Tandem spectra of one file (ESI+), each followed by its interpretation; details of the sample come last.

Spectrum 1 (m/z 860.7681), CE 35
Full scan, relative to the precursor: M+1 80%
561.4866(1000) C36H65O4+
575.5026(713) C37H67O4+
563.5024(614) C36H67O4+
589.5179(591) C38H69O4+
601.5184(364) C39H69O4+
587.5027(320) C38H67O4+
603.5339(214) C39H71O4+
95.0851(168) C7H11+
577.5192(113) C37H69O4+
121.1008(112) C9H13+
135.1164(111) C10H15+
133.0854(93)
339.2887(84) C21H39O3+
109.1008(80) C8H13+
573.4863(78) C37H65O4+
547.4707(76) C35H63O4+
97.1008(58) C7H13+
265.2518(51) C18H33O+
843.6396(48)
843.7314(47)
123.1166(45) C9H15+
107.0850(43) C8H11+
177.1113(43)
93.0695(43) C7H9+
137.1319(40) C10H17+
263.2360(40) C18H31O+
565.5175(40)
385.3675(36)
313.2728(36)
233.2253(35)
149.1319(33)
745.0790(26)
311.2586(26)
798.9044(26)
325.2722(24)
133.1010(24)
Annotation?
Level 3: TG 51:3 | C54H98O6 | [M+NH4]+. RT = 12.3 min

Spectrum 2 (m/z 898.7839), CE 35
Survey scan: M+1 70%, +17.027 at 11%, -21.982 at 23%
599.5022(1000) C39H67O4+
601.5175(709) C39H69O4+
603.5333(693) C39H71O4+
95.0851(156) C7H11+
625.5176(123) C41H69O4+
121.1007(107) C9H13+
339.2891(102) C21H39O3+
577.5172(98) C37H69O4+
109.1006(90) C8H13+
881.7565(87) C57H101O6+ (loss of NH3)
261.2206(85) C18H29O+
135.1162(82) C10H15+
107.0850(78) C8H11+
93.0694(78) C7H9+
243.2101(75) C18H27+
597.4866(71) C39H65O4+
149.1320(70) C11H17+
265.2518(62) C18H33O+
163.1473(56) C12H19+
470.3683(48)
133.1006(45)
469.3636(43)
263.2363(42) C18H31O+
575.4992(41)
627.5309(39)
123.1163(38)
147.1161(37)
159.1164(36)
97.1007(35)
863.8540(34)
245.2246(34)
287.2358(32)
549.4871(30)
330.3823(30)
653.5443(28)
780.0563(28)
Which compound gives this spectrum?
triacylglycerol; TG 54:5; C57H100O6; [M+NH4]+. Only the total of carbons and double bonds is known. RT = 12.2 min

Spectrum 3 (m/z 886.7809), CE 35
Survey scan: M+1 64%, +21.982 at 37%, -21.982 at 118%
589.5178(1000) C38H69O4+
587.5020(555) C38H67O4+
599.5027(446) C39H67O4+
601.5177(375) C39H69O4+
563.5006(175) C36H67O4+
95.0852(150) C7H11+
869.7533(131) C56H101O6+ (loss of NH3)
615.5295(128)
264.2694(123)
109.1008(111) C8H13+
123.1166(82) C9H15+
121.1006(81) C9H13+
140.0996(65)
113.8706(53)
What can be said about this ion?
Lipid: TG 53:4 (C56H100O6, [M+NH4]+). RT = 12.2 min

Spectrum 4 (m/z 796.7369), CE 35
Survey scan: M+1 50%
537.4867(1000) C34H65O4+
523.4712(649) C33H63O4+
551.5020(168) C35H67O4+
509.4556(125) C32H61O4+
95.0851(87) C7H11+
109.1007(51) C8H13+
565.5184(39)
123.1162(31)
137.1321(23)
97.1008(23)
111.1164(20)
227.1998(17)
481.4256(16)
579.5330(15)
537.5365(15)
495.4388(14)
299.2573(12)
Identity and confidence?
[M+NH4]+ of TG 46:0, C49H94O6 (rule-based lipid annotation). Sum composition; the individual chains are not resolved. RT = 12.2 min

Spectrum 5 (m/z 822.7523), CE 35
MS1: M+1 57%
564.5051(1000)
563.5018(487) C36H67O4+
524.4745(460)
552.5049(324)
550.4903(279)
523.4711(253) C33H63O4+
536.4744(236)
551.5018(157) C35H67O4+
95.0851(147) C7H11+
549.4869(147) C35H65O4+
578.5209(141)
535.4707(135) C34H63O4+
538.4905(98)
109.1006(95) C8H13+
537.4854(80) C34H65O4+
97.1007(78) C7H13+
137.1318(52) C10H17+
592.5372(46)
165.0901(40) C10H13O2+
135.1167(40)
566.5199(39)
121.1008(39)
577.5153(38)
123.1166(37)
533.8947(34)
403.6904(30)
210.8593(29)
151.1481(29)
234.8578(28)
255.1566(28)
107.0848(27)
95.0878(22)
139.8681(22)
160.1872(22)
93.0695(17)
93.9318(15)
Which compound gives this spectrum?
Lipid: TG 48:1 (C51H96O6, [M+NH4]+). RT = 12.3 min

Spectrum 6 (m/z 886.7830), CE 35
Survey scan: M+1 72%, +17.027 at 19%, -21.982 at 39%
589.5182(1000) C38H69O4+
587.5024(832) C38H67O4+
601.5186(573) C39H69O4+
599.5024(291) C39H67O4+
95.0852(235) C7H11+
591.5331(123) C38H71O4+
109.1008(114) C8H13+
603.5338(97) C39H71O4+
93.0695(95) C7H9+
121.1009(95) C9H13+
339.2887(92) C21H39O3+
869.7556(78) C56H101O6+ (loss of NH3)
613.5186(72) C40H69O4+
615.5350(70) C40H71O4+
133.1008(69)
135.1164(68) C10H15+
325.2738(64) C20H37O3+
644.2582(59)
669.5948(58)
263.2363(57) C18H31O+
149.1326(56) C11H17+
575.5037(56) C37H67O4+
627.5343(56) C41H71O4+
707.4506(54)
161.1320(53) C12H17+
303.6956(48)
107.0851(46) C8H11+
321.0430(46)
207.7959(45)
151.1474(44) C11H19+
167.8683(43)
159.1829(36)
135.0892(36)
156.0682(35)
97.1009(32)
119.0854(31)
Annotation?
triacylglycerol; TG 53:4; C56H100O6; [M+NH4]+. RT = 12.3 min

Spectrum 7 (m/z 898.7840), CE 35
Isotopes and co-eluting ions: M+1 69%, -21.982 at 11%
599.5022(1000) C39H67O4+
601.5178(914) C39H69O4+
603.5335(360) C39H71O4+
95.0851(163) C7H11+
121.1007(106) C9H13+
881.7572(98) C57H101O6+ (loss of NH3)
109.1007(79) C8H13+
93.0694(75) C7H9+
135.1163(72) C10H15+
107.0850(59) C8H11+
261.2209(57) C18H29O+
339.2888(55) C21H39O3+
263.2365(52) C18H31O+
265.2516(48) C18H33O+
123.1163(46) C9H15+
597.4842(38)
575.5035(36)
625.5178(36)
97.1007(36)
337.2731(34)
149.1320(31)
163.1476(30)
105.0694(27)
133.1008(26)
147.1165(26)
175.1476(24)
243.2103(24)
245.2253(22)
159.1165(19)
863.7488(19)
161.1322(18)
577.5160(17)
119.0851(16)
137.1320(16)
165.0903(16)
627.5340(16)
Best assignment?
Lipid: TG 54:5 (C57H100O6, [M+NH4]+). RT = 12.1 min

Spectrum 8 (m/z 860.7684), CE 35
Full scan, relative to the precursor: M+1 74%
561.4863(1000) C36H65O4+
575.5023(707) C37H67O4+
589.5179(631) C38H69O4+
563.5020(466) C36H67O4+
601.5179(317) C39H69O4+
95.0851(156) C7H11+
587.5023(121) C38H67O4+
573.4867(113) C37H65O4+
603.5336(94) C39H71O4+
109.1007(93) C8H13+
133.0854(85)
135.1163(84) C10H15+
121.1007(80) C9H13+
97.1007(69) C7H13+
177.1113(47)
263.2364(43) C18H31O+
93.0695(42) C7H9+
123.1164(42) C9H15+
251.2364(38)
137.1322(36)
149.1323(34)
111.1164(34)
237.2207(34)
265.2522(33)
107.0854(32)
547.4716(30)
339.2882(30)
591.5305(29)
311.2575(27)
247.2407(22)
843.6338(22)
617.5511(21)
163.1470(19)
516.4590(19)
221.1387(19)
161.1320(18)
Which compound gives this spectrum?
triacylglycerol; TG 51:3; C54H98O6; [M+NH4]+. RT = 12.2 min

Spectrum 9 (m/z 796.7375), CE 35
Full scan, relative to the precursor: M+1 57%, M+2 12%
537.4865(1000) C34H65O4+
523.4710(610) C33H63O4+
551.5022(130) C35H67O4+
509.4551(113) C32H61O4+
95.0851(78) C7H11+
109.1007(52) C8H13+
227.1997(37)
123.1163(35)
137.1321(24)
264.2678(23)
97.1009(21)
111.1163(18)
565.5200(17)
151.1477(15)
325.9022(13)
239.2359(12)
409.2728(10)
Best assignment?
[M+NH4]+ of TG 46:0, C49H94O6 (rule-based lipid annotation). RT = 12.2 min

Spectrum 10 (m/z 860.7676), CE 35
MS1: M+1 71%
561.4866(1000) C36H65O4+
563.5021(667) C36H67O4+
575.5022(516) C37H67O4+
601.5177(475) C39H69O4+
589.5178(449) C38H69O4+
95.0851(193) C7H11+
573.4855(140) C37H65O4+
109.1006(87) C8H13+
121.1006(75) C9H13+
587.5007(74) C38H67O4+
843.6390(66)
97.1008(66) C7H13+
135.1162(66) C10H15+
265.2525(57) C18H33O+
107.0851(55) C8H11+
149.1318(54) C11H17+
111.1164(52) C8H15+
133.0853(51)
177.1116(51)
93.0695(47) C7H9+
603.5356(41)
547.4722(38)
123.1164(36)
299.2574(35)
263.2365(32)
237.2207(32)
495.3100(27)
355.8758(26)
305.7290(26)
284.8833(25)
131.9118(22)
137.1319(20)
Best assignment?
Level 3: TG 51:3 | C54H98O6 | [M+NH4]+. Only the total of carbons and double bonds is known. RT = 12.1 min

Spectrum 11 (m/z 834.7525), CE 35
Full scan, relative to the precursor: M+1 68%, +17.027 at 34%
563.5022(1000) C36H67O4+
561.4866(835) C36H65O4+
535.4711(813) C34H63O4+
575.5024(638) C37H67O4+
549.4869(612) C35H65O4+
537.4869(399) C34H65O4+
577.5184(375) C37H69O4+
95.0851(239) C7H11+
547.4721(180) C35H63O4+
109.1007(163) C8H13+
589.5180(133) C38H69O4+
121.1007(129) C9H13+
591.5332(128) C38H71O4+
135.1163(118) C10H15+
97.1007(108) C7H13+
89.0593(105)
133.0854(95)
313.2729(69) C19H37O3+
299.2568(65) C18H35O3+
123.1163(63) C9H15+
137.1320(61) C10H17+
521.4556(60) C33H61O4+
237.2206(55) C16H29O+
177.1116(53)
265.2515(49) C18H33O+
107.0851(47) C8H11+
149.1322(46) C11H17+
111.1163(46) C8H15+
93.0696(39)
219.2100(38)
221.1372(34)
165.0903(30)
635.3790(28)
247.2411(28)
327.2879(27)
603.5352(27)
Best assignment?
[M+NH4]+ of TG 49:2, C52H96O6 (rule-based lipid annotation). RT = 12.2 min

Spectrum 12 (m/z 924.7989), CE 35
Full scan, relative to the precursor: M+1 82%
627.5331(1000) C41H71O4+
601.5181(938) C39H69O4+
625.5187(827) C41H69O4+
165.0903(503) C10H13O2+
95.0853(370) C7H11+
133.0855(344)
567.4379(232) C37H59O4+
317.8475(214)
175.0991(213) C11H13NO+•
121.1006(199) C9H13+
661.0640(196)
380.7472(192)
192.8939(184)
186.9933(180)
187.0227(171) C7H7O6+
187.7959(168)
180.8565(163)
109.1006(151) C8H13+
144.8902(146)
125.1494(140)
120.0283(139)
102.1397(116)
101.0660(104)
Which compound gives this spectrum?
Ion formula C59H106NO6+; adduct and structure open. Class: Glycerolipids. RT = 12.1 min

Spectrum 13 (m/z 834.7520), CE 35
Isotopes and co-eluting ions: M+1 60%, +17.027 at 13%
563.5021(1000) C36H67O4+
535.4711(905) C34H63O4+
575.5021(652) C37H67O4+
561.4865(589) C36H65O4+
549.4868(559) C35H65O4+
537.4868(243) C34H65O4+
95.0851(196) C7H11+
589.5176(179) C38H69O4+
547.4709(176) C35H63O4+
577.5175(163) C37H69O4+
109.1007(116) C8H13+
591.5334(103) C38H71O4+
135.1163(89) C10H15+
133.0854(72)
121.1006(70) C9H13+
97.1007(68) C7H13+
237.2204(57) C16H29O+
89.0593(57)
177.1115(51)
123.1163(46) C9H15+
521.4557(45) C33H61O4+
299.2579(40) C18H35O3+
107.0849(40)
111.1163(39)
149.1318(34)
93.0694(34)
265.2516(33)
603.5356(32)
137.1321(29)
817.5884(25)
339.2887(23)
817.7238(22)
163.1479(20)
219.2100(17)
327.2894(17)
311.2567(17)
Best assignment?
Level 3: TG 49:2 | C52H96O6 | [M+NH4]+. Only the total of carbons and double bonds is known. RT = 12.2 min

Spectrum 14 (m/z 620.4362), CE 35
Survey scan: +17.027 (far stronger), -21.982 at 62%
620.4379(1000) precursor
133.0855(626)
603.4098(501) C32H59O10+ (loss of NH3)
89.0593(480) C4H9O2+
277.2152(446) C18H29O2+
233.1895(343) C16H25O+
227.2001(315) C14H27O2+
491.2843(250) C24H43O10+
177.1118(183) C8H17O4+
435.8184(161)
535.4290(154)
156.1591(143)
193.7883(143)
Identity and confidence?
Ion C32H62NO10+, likely [M+NH4]+ of C32H58O10; structure open. RT = 12.3 min.
Chance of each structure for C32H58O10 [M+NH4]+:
  Igepal CA, CC(C)(C)CC(C)(C)c1ccc(OCCOCCOCCOCCOCCOCCOCCOCCOCCO)cc1 (0.29)
  CCCCCCCCc1ccc(OCCOCCOCCOCCOCCOCCOCCOCCOCCO)cc1 (0.17)
  CCCCCCCCc1ccccc1OCCOCCOCCOCCOCCOCCOCCOCCOCCO (0.03)
  something else (0.51)

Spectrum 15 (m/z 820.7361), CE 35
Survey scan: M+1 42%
549.4870(1000) C35H65O4+
577.5173(796) C37H69O4+
547.4711(671) C35H63O4+
521.4557(643) C33H61O4+
523.4714(473) C33H63O4+
802.7997(303)
575.5021(301) C37H67O4+
89.0594(224)
133.0854(224)
95.0852(210) C7H11+
535.4714(206) C34H63O4+
635.3839(198)
177.1119(162)
313.2728(141) C19H37O3+
109.1008(135) C8H13+
563.5044(134)
551.5042(112)
613.8130(96)
655.0159(87)
97.1008(84) C7H13+
123.1164(78) C9H15+
249.9189(77)
220.9057(76)
218.2262(69)
107.0850(68) C8H11+
126.0247(57)
106.0976(51)
143.8435(51)
130.0120(50)
114.8461(50)
92.9751(40)
What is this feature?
triacylglycerol; TG 48:2; C51H94O6; [M+NH4]+. RT = 12.2 min

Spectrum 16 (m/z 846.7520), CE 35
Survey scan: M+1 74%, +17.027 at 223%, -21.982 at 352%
575.5022(1000) C37H67O4+
547.4706(554) C35H63O4+
549.4866(530) C35H65O4+
577.5181(503) C37H69O4+
573.4852(316) C37H65O4+
109.1007(160) C8H13+
123.1163(151) C9H15+
601.5167(137) C39H69O4+
235.0334(135)
726.3110(126)
694.3793(124)
370.0681(121)
285.9626(112)
229.1970(109)
185.0582(105) C12H9O2+
170.9915(101)
95.0851(94) C7H11+
121.1006(92) C9H13+
91.0537(81) C7H7+
107.0850(75) C8H11+
99.0927(75)
Annotation?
Ion C53H100NO6+, likely [M+NH4]+ of C53H96O6; structure open. Class: Glycerolipids. RT = 12.3 min

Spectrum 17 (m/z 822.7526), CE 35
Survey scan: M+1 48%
563.5020(1000) C36H67O4+
523.4709(524) C33H63O4+
551.5018(303) C35H67O4+
549.4865(261) C35H65O4+
535.4707(239) C34H63O4+
537.4865(135) C34H65O4+
95.0850(94) C7H11+
577.5182(62) C37H69O4+
109.1006(54) C8H13+
591.5338(52) C38H71O4+
123.1161(35)
97.1006(31)
89.0592(27)
507.4409(25)
121.1005(24)
135.1161(24)
107.0851(15)
137.1315(15)
299.2578(15)
133.0851(14)
548.4762(14)
93.0694(14)
151.1473(12)
592.3043(11)
323.7550(11)
269.9798(11)
409.1350(10)
378.1914(10)
387.0093(10)
What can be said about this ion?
triacylglycerol; TG 48:1; C51H96O6; [M+NH4]+. RT = 12.2 min

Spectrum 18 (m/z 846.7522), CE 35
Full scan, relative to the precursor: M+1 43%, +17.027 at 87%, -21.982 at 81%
575.5024(1000) C37H67O4+
547.4707(713) C35H63O4+
573.4863(655) C37H65O4+
549.4865(481) C35H65O4+
551.5022(275) C35H67O4+
603.5341(230) C39H71O4+
577.5164(200) C37H69O4+
561.4866(162) C36H65O4+
121.1007(160) C9H13+
95.0852(153) C7H11+
109.1008(108) C8H13+
589.5189(94) C38H69O4+
135.1165(92) C10H15+
311.2567(85) C19H35O3+
601.5177(79) C39H69O4+
313.2729(74) C19H37O3+
149.1320(66) C11H17+
93.0695(58) C7H9+
97.1008(57) C7H13+
123.1164(52) C9H15+
91.0539(48) C7H7+
263.2354(45) C18H31O+
339.2884(45) C21H39O3+
714.1630(44)
773.4103(43)
163.1478(41) C12H19+
635.4792(41)
418.3688(40)
376.8362(39)
317.9598(37)
545.6230(37)
237.2192(36)
833.2082(36)
698.6632(36)
261.2217(35)
164.0103(34)
Annotation?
[M+NH4]+ of TG 50:3, C53H96O6 (rule-based lipid annotation). RT = 12.2 min

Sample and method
Organism or sample type: Homo sapiens
Mass spectrometer: Obitrap ID-X Tribrid
Study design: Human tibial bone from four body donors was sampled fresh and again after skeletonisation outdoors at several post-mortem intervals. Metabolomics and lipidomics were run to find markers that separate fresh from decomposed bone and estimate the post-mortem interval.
Time: 219 days post-mortem
Clinical group: deceased body donor
Decomposition stage: Skeletonised
Material: tibial bone
Method: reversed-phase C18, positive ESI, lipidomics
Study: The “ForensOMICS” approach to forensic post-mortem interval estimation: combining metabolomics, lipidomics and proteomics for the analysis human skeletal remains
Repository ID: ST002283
